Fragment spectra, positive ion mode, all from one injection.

{"spectrum_id": 1, "precursor_mz": 528.2284, "charge_state": "1+", "peaks": {"85.0302": 3, "86.0979": 3, "97.0270": 6, "115.0391": [6, "C5H7O3+"], "127.0846": 2, "129.1017": 2, "131.0584": 2, "132.1060": 3, "133.0464": 4, "148.0595": 2, "152.0565": 4, "155.0809": 3, "164.1064": 2, "182.1151": 2, "190.0709": [4, "C7H12NO5+"], "200.1282": [34, "C10H18NO3+"], "201.1318": 3, "210.1086": 5, "218.1384": [10, "C10H20NO4+"], "219.1394": 2, "228.1232": [16, "C11H18NO4+"], "246.1334": [100, "C11H20NO5+"], "247.1377": 12, "264.1416": 6, "378.1765": [5, "C16H28NO9+"], "510.2148": 4}}
Ion formula C21H38NO14+; adduct and structure open. Retention 58 s.

{"spectrum_id": 2, "precursor_mz": 540.5348, "charge_state": "1+", "peaks": {"88.0755": 4, "90.9757": 3, "102.0925": 4, "200.9516": 21, "226.9503": 2, "256.2642": [100, "C16H34NO+"], "257.2675": 21, "264.2695": [8, "C18H34N+"], "274.2749": [9, "C16H36NO2+"], "282.2808": 3, "283.2642": [43, "C18H35O2+"], "284.2949": [50, "C18H38NO+"], "285.2972": 9, "302.3025": 4, "311.2940": [85, "C20H39O2+"], "312.2986": 15, "313.3054": 3, "540.5341": [63, "C34H70NO3+ (precursor)"]}}
Ion formula C34H70NO3+; adduct and structure open. Retention 412 s.

{"spectrum_id": 3, "precursor_mz": 355.2633, "charge_state": "1+", "peaks": {"79.0531": 14, "81.0697": [15, "C6H9+"], "95.0850": [12, "C7H11+"], "101.0632": 11, "105.0691": [22, "C8H9+"], "107.0857": [29, "C8H11+"], "109.1017": [15, "C8H13+"], "119.0855": [22, "C9H11+"], "131.0854": [12, "C10H11+"], "133.1002": [13, "C10H13+"], "145.0994": 25, "147.1143": 14, "157.1000": 13, "159.1182": 10, "161.1292": 23, "171.1153": 16, "173.1352": 15, "175.1494": 13, "183.1147": 13, "185.1316": [19, "C14H17+"], "187.1484": [18, "C14H19+"], "199.1467": 22, "201.1630": [12, "C15H21+"], "211.1478": [15, "C16H19+"], "213.1642": [36, "C16H21+"], "215.1790": [12, "C16H23+"], "227.1774": 23, "239.1784": [13, "C18H23+"], "245.1541": [19, "C16H21O2+"], "247.1693": [13, "C16H23O2+"], "254.2020": [21, "C19H26+•"], "255.2114": [12, "C19H27+"], "259.1703": [13, "C17H23O2+ (loss of C7H12)"], "261.1814": 11, "273.1833": [10, "C18H25O2+ (loss of C6H10)"], "355.2648": [100, "C24H35O2+ (precursor)"]}}
Ion formula C24H35O2+; adduct and structure open. Class: Steroids and steroid derivatives. Retention 286 s.

{"spectrum_id": 4, "precursor_mz": 103.0546, "charge_state": "1+", "peaks": {"75.0222": 6, "76.0295": 3, "77.0387": [100, "C6H5+ (loss of C2H2)"], "78.0424": 6, "79.0178": 3, "81.0330": 10, "91.0147": 3, "93.0700": 4, "95.0496": 20, "103.0541": [18, "C8H7+ (precursor)"]}}
Ion formula C8H7+; adduct and structure open. Retention 66 s.

{"spectrum_id": 5, "precursor_mz": 391.2836, "charge_state": "1+", "peaks": {"93.0698": [18, "C7H9+"], "99.0438": [7, "C5H7O2+"], "105.0686": 7, "107.0860": [18, "C8H11+"], "119.0846": [15, "C9H11+"], "133.1006": [11, "C10H13+"], "135.0801": [7, "C9H11O+"], "135.1134": 8, "145.0996": 16, "147.1142": 14, "157.1001": 9, "159.1188": 6, "161.1296": 12, "173.1362": 5, "175.1146": 8, "175.1471": [6, "C13H19+"], "183.1155": 7, "185.1314": [10, "C14H17+"], "191.1053": 8, "193.1193": 9, "195.1371": [6, "C12H19O2+"], "209.1233": 6, "213.1629": [18, "C16H21+"], "215.1441": [6, "C15H19O+"], "215.1737": 5, "227.1811": 12, "231.1753": [6, "C16H23O+"], "245.1299": 6, "259.1681": [9, "C17H23O2+"], "261.1827": 6, "285.1826": 5, "319.2411": [17, "C24H31+ (loss of H8O4)"], "338.2563": 8, "355.2610": [100, "C24H35O2+ (loss of 2 H2O)"], "356.2703": [10, "C24H36O2+•"], "357.2675": 6}}
Ion formula C24H39O4+; adduct and structure open. Class: Steroids and steroid derivatives. Retention 286 s.

{"spectrum_id": 6, "precursor_mz": 146.0600, "charge_state": "1+", "peaks": {"82.9859": 9, "89.0399": 8, "91.0544": [100, "C7H7+ (loss of C2HNO)"], "99.0021": 6, "99.0210": 4, "102.9686": 9, "103.0518": 8, "106.9909": 7, "109.0390": 7, "115.0539": 22, "116.0638": 6, "117.0580": [14, "C8H7N+•"], "117.0722": 18, "118.0645": [69, "C8H8N+ (loss of CO)"], "118.9419": 7, "119.0680": 10, "121.0169": 7, "127.0530": 14, "143.0745": 25, "144.0807": 23}}
Ion formula C9H8NO+; adduct and structure open. Class: Indoles and derivatives. Retention 124 s.

{"spectrum_id": 7, "precursor_mz": 194.1178, "charge_state": "1+", "peaks": {"84.0798": [6, "C5H10N+"], "89.1081": 2, "98.0608": [11, "C5H8NO+ (loss of C6H8O)"], "99.0623": 3, "105.0706": 4, "107.0498": [41, "C7H7O+ (loss of C4H9NO)"], "110.0609": 3, "135.0431": [100, "C8H7O2+ (loss of C3H9N)"], "136.0470": 6, "137.0487": 4, "139.0453": 4, "154.0735": 3, "155.0967": 2, "169.0461": 3, "185.1018": 3, "194.1186": [9, "C11H16NO2+ (precursor)"]}}
Ion formula C11H16NO2+; adduct and structure open. Retention 134 s.
Chance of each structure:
- (4-carboxyphenyl)methyl-trimethylazanium, C[N+](C)(C)Cc1ccc(C(=O)O)cc1 as [M]+ (14%)
- 2-phenyl-2-(trimethylazaniumyl)acetate, C[N+](C)(C)C(C(=O)[O-])c1ccccc1 as [M+H]+ (3%)
- C[N+](C)(C)CC(=O)c1ccc(O)cc1 as [M]+ (in silico) (3%)
- something else (80%)

{"spectrum_id": 8, "precursor_mz": 205.0971, "charge_state": "1+", "peaks": {"84.0799": 18, "91.0564": 15, "103.0547": 5, "107.0483": 4, "112.1167": 7, "115.0547": [11, "C9H7+ (loss of C2H6N2O2)"], "117.0562": 14, "118.0646": [88, "C8H8N+ (piece *c1c[nH]c2ccccc12)"], "124.0444": 6, "128.0465": 3, "129.1431": 3, "130.0650": [22, "C9H8N+ indolylmethyl (quinolinium)"], "131.0426": 5, "132.0811": [24, "C9H10N+ (piece *Cc1c[nH]c2ccccc12)"], "137.0145": 4, "139.0471": 4, "142.0640": 20, "143.0720": [33, "C10H9N+•"], "144.0811": [21, "C10H10N+ (loss of CH3NO2)"], "146.0602": [100, "C9H8NO+ (loss of C2H5NO)"], "147.0677": 4, "150.0878": 5, "159.0904": 19, "160.0765": 10, "161.0741": 4, "170.0615": 16, "179.1190": 4, "188.0383": 4, "188.0708": [31, "C11H10NO2+ (loss of NH3)"]}}
[M+H]+, C11H12N2O2, [nH]1cc(CC(N)C(=O)O)c2ccccc12, Tryptophan [level 2] No standard was run, so an isomer is possible. (Organoheterocyclic compounds > Indoles and derivatives). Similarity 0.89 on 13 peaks. Retention 113 s.

{"spectrum_id": 9, "precursor_mz": 243.1339, "charge_state": "1+", "peaks": {"84.0448": [84, "C4H6NO+"], "84.0813": [9, "C5H10N+"], "85.0474": 4, "86.0968": [100, "C5H12N+"], "87.0994": 9, "91.0548": 4, "129.1079": 2, "132.0793": 4, "132.1018": [18, "C6H14NO2+"], "133.1045": 2, "146.0639": 4, "157.0899": 3, "168.0859": 3, "171.1048": 3, "172.1085": 6, "182.0963": 10, "197.1286": 3, "198.1265": 3}}
Ion formula C11H19N2O4+; adduct and structure open. Class: Carboxylic acids and derivatives. Retention 153 s.

{"spectrum_id": 10, "precursor_mz": 807.5750, "charge_state": "1+", "peaks": {"357.2765": 2, "415.2817": [100, "C24H40NaO4+"], "416.2856": 24, "417.2890": 4, "433.2919": [16, "C24H42NaO5+"], "434.2949": 5}}
Ion formula C48H80NaO8+; adduct and structure open. Class: Steroids and steroid derivatives. Retention 350 s.

{"spectrum_id": 11, "precursor_mz": 359.1924, "charge_state": "1+", "peaks": {"86.0601": [71, "C4H8NO+"], "86.0967": [32, "C5H12N+"], "87.0611": 2, "87.1000": 3, "110.0696": 2, "129.1043": 6, "141.1011": 3, "143.0780": 2, "143.1180": [25, "C7H15N2O+"], "147.0781": 3, "166.0836": 2, "169.0970": [7, "C8H13N2O2+"], "169.1331": 2, "171.0755": 3, "183.1513": 5, "189.0870": [100, "C7H13N2O4+"], "190.0906": 11, "197.0997": 3, "244.0162": 2, "286.1779": 4}}
C15H27N4O6+; most likely C15H26N4O6 as [M+H]+. No structure assigned. Class: Carboxylic acids and derivatives. Retention 83 s.
Chance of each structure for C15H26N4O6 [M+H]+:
- CC(C)CC(NC(=O)CN)C(=O)N1CC(O)CC1C(=O)NCC(=O)O (in silico) (10%)
- CCC(C)C(NC(=O)CN)C(=O)N1CC(O)CC1C(=O)NCC(=O)O (in silico) (4%)
- something else (86%)

{"spectrum_id": 12, "precursor_mz": 131.0492, "charge_state": "1+", "peaks": {"77.0386": [46, "C6H5+ (loss of C3H2O)"], "78.0400": 2, "78.9945": 2, "84.9587": 4, "85.0836": 4, "89.0386": 2, "95.0486": 10, "103.0546": [100, "C8H7+ (loss of CO)"], "104.0569": 9, "105.0447": 12, "115.0601": 4, "117.0252": 3}}
Ion formula C9H7O+; adduct and structure open. Retention 68 s.

{"spectrum_id": 13, "precursor_mz": 298.1279, "charge_state": "1+", "peaks": {"84.0797": 19, "87.0314": 25, "103.0558": 17, "105.0692": [21, "C8H9+"], "110.0707": 21, "112.0797": 11, "117.0594": 15, "119.0711": [50, "C5H11O3+"], "120.0807": [89, "C8H10N+"], "129.1022": 18, "131.0589": 13, "132.0806": [100, "C9H10N+"], "136.0597": [41, "C4H10NO4+"], "136.1065": 12, "144.0795": 25, "153.0709": 19, "156.0815": [30, "C11H10N+"], "158.0957": [13, "C11H12N+"], "167.0725": [12, "C12H9N+•"], "168.0801": [21, "C12H10N+"], "170.0923": 16, "174.0923": [12, "C11H12NO+"], "176.1058": 32, "195.0283": [11, "C9H7O5+"], "198.0912": [39, "C13H12NO+"], "204.1051": 16, "214.0858": [18, "C13H12NO2+ (loss of CH8O4)"], "216.1050": 23, "232.0954": [20, "C13H14NO3+ (loss of CH6O3)"], "234.1124": [87, "C13H16NO3+ (loss of CH2O2 + H2O)"], "235.1156": 16, "250.1066": [67, "C13H16NO4+ (loss of CH4O2)"], "251.1112": 30, "262.1009": 13, "276.9980": 12, "280.1205": 19}}
Ion formula C14H20NO6+; adduct and structure open. Retention 78 s.

{"spectrum_id": 14, "precursor_mz": 396.1862, "charge_state": "1+", "peaks": {"84.0812": [4, "C5H10N+"], "86.0967": [12, "C5H12N+"], "87.0316": 6, "88.0383": 2, "97.0272": 3, "98.0966": 3, "115.0384": 3, "126.0555": 3, "128.1075": 4, "129.1016": 4, "130.0512": 2, "131.0571": 12, "132.1013": [5, "C6H14NO2+"], "144.1017": 2, "164.1066": [7, "C10H14NO+"], "166.1235": [6, "C10H16NO+"], "182.1182": [16, "C10H16NO2+"], "183.1187": 2, "190.0713": [4, "C7H12NO5+"], "195.1124": 3, "198.1061": 2, "200.1283": [85, "C10H18NO3+"], "201.1320": 9, "210.1129": [8, "C11H16NO3+"], "218.1379": [23, "C10H20NO4+"], "228.1229": [30, "C11H18NO4+"], "229.1299": 2, "246.1335": [100, "C11H20NO5+"], "247.1366": 17, "248.1371": 3, "263.0987": 5, "314.1620": 2, "332.1705": [10, "C15H26NO7+ (loss of CH2O2 + H2O)"], "333.1791": 2, "378.1745": [7, "C16H28NO9+ (loss of H2O)"]}}
Tentative composition C16H30NO10+. Retention 57 s.

{"spectrum_id": 15, "precursor_mz": 758.5735, "charge_state": "1+", "peaks": {"80.9412": 4, "86.0948": 6, "90.9714": 5, "106.9719": 4, "121.1007": [6, "C9H13+"], "124.9989": [5, "C2H6O4P+"], "146.9881": 8, "158.9573": 8, "184.0740": [100, "C5H15NO4P+"], "185.0796": 13, "200.9321": 6, "216.9193": 8, "218.9190": 4, "226.9548": 13, "236.9223": 5, "252.2022": 6, "254.8984": 4, "273.1204": 6, "310.1771": [5, "C13H29NO5P+"], "350.8910": 5, "352.8216": 6, "362.9221": 4, "363.9120": 7, "416.8847": 4, "437.1949": 7, "472.9019": 5, "514.8889": 5, "522.7682": 5, "574.4807": [4, "C36H64NO4+"], "586.9656": 5, "624.8347": 4, "672.3694": 4, "684.8337": 4, "692.8527": 6, "695.5229": 5, "698.4709": 5}}
Lipid: PC 34:2 (C42H80NO8P, [M+H]+). Retention 374 s.

{"spectrum_id": 16, "precursor_mz": 204.1229, "charge_state": "1+", "peaks": {"83.0715": 6, "84.0817": [11, "C5H10N+"], "84.9601": 6, "86.0954": 7, "88.0359": 8, "90.0552": [26, "C3H8NO2+"], "90.9447": 8, "91.0539": [12, "C7H7+"], "93.0433": 6, "96.0466": 6, "98.0970": [100, "C6H12N+"], "109.0870": 8, "110.0777": 8, "112.0424": 6, "112.1116": [11, "C7H14N+ (loss of C2H4O4)"], "116.0709": [7, "C5H10NO2+ (loss of C4H8O2)"], "117.1132": 6, "118.0364": 11, "120.0771": 13, "121.0831": 11, "124.0487": 9, "125.0661": 7, "128.0462": 8, "130.0973": 7, "132.0813": [7, "C9H10N+ (loss of H8O4)"], "144.9173": 7, "148.0751": 7, "149.0169": 11, "158.1197": 71, "159.0902": 7, "163.1000": 7, "166.0811": 6, "167.0488": 7, "169.1713": 6, "174.1329": 7, "175.1221": 13}}
Ion formula C9H18NO4+; adduct and structure open. Class: Carboxylic acids and derivatives. Retention 64 s.

{"spectrum_id": 17, "precursor_mz": 265.1545, "charge_state": "1+", "peaks": {"80.0482": 2, "84.0813": [16, "C5H10N+"], "86.0969": 4, "97.0787": 2, "98.0597": 2, "103.0537": [10, "C8H7+"], "105.0458": 3, "107.0497": 2, "110.0714": 6, "112.0880": 3, "116.0726": 10, "118.0687": 2, "120.0807": [100, "C8H10N+"], "121.0854": 11, "122.0947": 2, "129.1002": 6, "130.0648": 3, "134.0965": [6, "C9H12N+"], "138.0390": 2, "146.0616": 3, "156.0762": 2, "157.1053": 2, "160.0755": 2, "164.0821": 2, "166.0883": 14, "169.1094": 2, "209.0670": 2, "222.0966": 2, "249.0848": 2}}
C14H21N2O3+; most likely C14H20N2O3 as [M+H]+. No structure assigned. Class: Carboxylic acids and derivatives. Retention 145 s.

{"spectrum_id": 18, "precursor_mz": 261.1229, "charge_state": "1+", "peaks": {"86.0599": [20, "C4H8NO+"], "91.0552": [9, "C7H7+"], "96.0440": [5, "C5H6NO+"], "103.0535": 3, "114.0563": 3, "115.0595": 2, "120.0806": [100, "C8H10N+"], "121.0833": 7, "146.0576": 3, "160.1105": 8, "170.0695": [22, "C7H10N2O3+•"], "170.0972": [5, "C12H12N+ (loss of C2H5NO3)"], "171.0986": 2, "187.1223": [20, "C12H15N2+ (loss of C2H2O3)"], "188.1258": 2, "215.1181": [12, "C13H15N2O+ (loss of CH2O2)"], "243.1137": 3, "261.1238": [4, "C14H17N2O3+ (precursor)"]}}
C14H17N2O3+; most likely C14H16N2O3 as [M+H]+. No structure assigned. Class: Carboxylic acids and derivatives. Retention 150 s.
Chance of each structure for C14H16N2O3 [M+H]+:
- cyclo(Phe-4-Hyp), O=C1C(Cc2ccccc2)N=C(O)C2CC(O)CN12 (48%)
- cyclo(-L-Phe-D-6-Hyp), O=C1C(Cc2ccccc2)N=C(O)C2(O)CCCN12 (16%)
- 3S-hydroxylcyclo(S-Pro-S-Phe), O=C1NC(Cc2ccccc2)C(=O)N2C(O)CCC12 (4%)
- O=C1NC(Cc2ccccc2)C(=O)N2CCC(O)C12 (3%)
- something else (29%)

{"spectrum_id": 19, "precursor_mz": 611.1961, "charge_state": "1+", "peaks": {"85.0290": [12, "C4H5O2+"], "86.0332": 3, "86.0978": 3, "120.0819": 2, "151.0731": 2, "153.0182": [20, "C7H5O4+"], "177.0530": 13, "178.0556": 3, "179.0336": [4, "C9H7O4+"], "195.0296": [6, "C9H7O5+"], "219.0294": [5, "C11H7O5+"], "263.0558": [8, "C13H11O6+"], "285.0770": [2, "C16H13O5+"], "301.0687": 23, "302.0761": 4, "303.0857": [100, "C16H15O6+"], "304.0892": 21, "305.0930": 3, "327.0837": 3, "345.0937": 4, "395.1097": 2}}
Hesperidin, C28H34O15, [M+H]+, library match (level 2). SMILES COc1ccc(C2CC(=O)c3c(O)cc(OC4OC(COC5OC(C)C(O)C(O)C5O)C(O)C(O)C4O)cc3O2)cc1O The spectrum does not separate it from Neohesperidin (COc1ccc(C2CC(=O)c3c(O)cc(OC4OC(CO)C(O)C(O)C4OC4OC(C)C(O)C(O)C4O)cc3O2)cc1O). Compound class: Phenylpropanoids and polyketides > Flavonoids. Retention 170 s.

{"spectrum_id": 20, "precursor_mz": 466.3160, "charge_state": "1+", "peaks": {"76.0392": [20, "C2H6NO2+"], "95.0853": [14, "C7H11+"], "105.0712": 11, "107.0869": 24, "133.1025": 11, "158.0810": [34, "C7H12NO3+"], "159.1174": [26, "C12H15+"], "169.1019": [10, "C13H13+"], "183.1189": 15, "187.1121": 12, "187.1473": [12, "C14H19+"], "197.1288": 16, "198.1152": 12, "199.1480": [40, "C15H19+"], "201.1633": [16, "C15H21+"], "209.1316": [39, "C16H17+"], "210.1348": 12, "211.1474": [26, "C16H19+"], "213.1644": [21, "C16H21+"], "215.1820": 12, "223.1472": [10, "C17H19+"], "227.1439": [73, "C16H19O+"], "227.1778": 24, "228.1460": 13, "228.1853": 17, "229.1554": 14, "241.1592": [11, "C17H21O+"], "241.1954": [17, "C18H25+"], "255.1741": [15, "C18H23O+"], "295.2381": 11, "319.2425": [58, "C24H31+"], "320.2417": 18, "337.2526": [100, "C24H33O+"], "338.2583": 36, "412.2843": [88, "C26H38NO3+ (loss of 3 H2O)"], "413.2868": 24}}
Level 3: C26H43NO6 | [M+H]+ | glycocholic acid or isomer | CC(CCC(=O)NCC(=O)O)C1CCC2C3C(O)CC4CC(O)CCC4(C)C3CC(O)C12C. (Lipids and lipid-like molecules / Steroids and steroid derivatives). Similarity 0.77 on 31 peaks. Retention 251 s.

{"spectrum_id": 21, "precursor_mz": 256.1767, "charge_state": "1+", "peaks": {"84.0802": [8, "C5H10N+"], "86.0603": 2, "98.0602": [42, "C5H8NO+"], "99.0651": 3, "99.0911": [5, "C5H11N2+"], "110.0704": [5, "C5H8N3+"], "124.1122": [11, "C8H14N+"], "125.0720": 8, "127.0871": [10, "C6H11N2O+"], "129.0973": 3, "152.1057": [18, "C7H12N4+•"], "153.1070": 3, "167.1186": [11, "C9H15N2O+ (loss of C2H7N3O)"], "168.1491": 3, "169.1337": [66, "C9H17N2O+ (loss of C2H5N3O)"], "170.1361": 4, "194.1312": 5, "195.1125": [32, "C10H15N2O2+ (loss of CH7N3)"], "196.1159": 5, "197.1282": [100, "C10H17N2O2+ (loss of CH5N3)"], "198.1319": 15, "199.1338": 3, "211.1568": 3, "239.1515": 3, "254.1615": 6, "256.1754": [19, "C11H22N5O2+ (precursor)"]}}
C11H22N5O2+; most likely C11H21N5O2 as [M+H]+. No structure assigned. Class: Carboxylic acids and derivatives. Retention 64 s.
Chance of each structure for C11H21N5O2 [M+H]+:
- CC(C)C1NC(=O)C(CCCNC(=N)N)NC1=O (in silico) (17%)
- something else (83%)

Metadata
Mass spectrometer: maXis
Study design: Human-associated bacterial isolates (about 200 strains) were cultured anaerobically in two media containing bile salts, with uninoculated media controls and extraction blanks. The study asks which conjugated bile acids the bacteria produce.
Medium: fecal culture medium with bile salts
Time: 72 h anaerobic incubation
Run type: medium control
Strain: Prevotella nigrescens CC14M
Extract: methanol
Method: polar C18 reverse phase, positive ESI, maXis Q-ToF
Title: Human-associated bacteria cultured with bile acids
